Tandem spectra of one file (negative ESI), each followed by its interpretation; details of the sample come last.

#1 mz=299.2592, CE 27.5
0-5%: 59.014 [C2H3O2-] 141.129 [C9H17O-] 157.124 [C9H17O2-] 174.992 217.003 217.844 253.253 271.227 297.243
50-100%: 299.259 [precursor]
Composition C18H35O3-; not identified further.

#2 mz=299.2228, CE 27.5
0-5%: 174.992
5-20%: 59.014 [C2H3O2-] 99.081 [C6H11O-] 181.124 [C11H17O2-] 217.003 263.201 281.212 [C17H29O3- loss of H2O]
20-50%: 129.092 [C7H13O2-]
50-100%: 169.123 [C10H17O2-] 299.223 [precursor]
Composition C17H31O4-; not identified further. Likely class: Fatty Acyls.

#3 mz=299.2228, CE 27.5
5-20%: 57.035 [C3H5O-] 222.815
20-50%: 141.092 [C8H13O2-] 157.123 [C9H17O2-] 174.992 281.212 [C17H29O3- loss of H2O]
50-100%: 59.014 [C2H3O2-] 129.092 [C7H13O2-] 217.003
Composition C17H31O4-; not identified further.
Ranked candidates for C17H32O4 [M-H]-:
  3-heptanoyloxydecanoic acid, CCCCCCCC(CC(=O)O)OC(=O)CCCCCC (14%)
  none of these (86%)

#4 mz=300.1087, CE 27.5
0-5%: 136.077 [C8H10NO-]
5-20%: 58.030 [C2H4NO-] 71.014 [C3H3O2-] 102.985 123.081 [C8H11O-] 185.081
20-50%: 115.004 [C4H3O4-] 132.030 [C4H6NO4-] 140.108 [C8H14NO-] 141.092 [C8H13O2-] 184.097 [C9H14NO3-]
50-100%: 88.040 [C3H6NO2-] 300.109 [precursor]
Likely formula C13H19NO7 ([M-H]-, ion C13H18NO7-). Likely class: Carboxylic acids and derivatives.

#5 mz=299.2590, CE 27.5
0-5%: 50.981 51.056
5-20%: 59.014 [C2H3O2-] 85.066 [C5H9O-] 116.928 135.914 197.191 [C13H25O-] 208.865 253.254 [C17H33O- loss of CH2O2]
50-100%: 299.260 [precursor]
Composition C18H35O3-; not identified further. Likely class: Fatty Acyls.

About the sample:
Species named by the depositors: Selaginella moellendorffii
Instrument: Q Exactive
Dataset: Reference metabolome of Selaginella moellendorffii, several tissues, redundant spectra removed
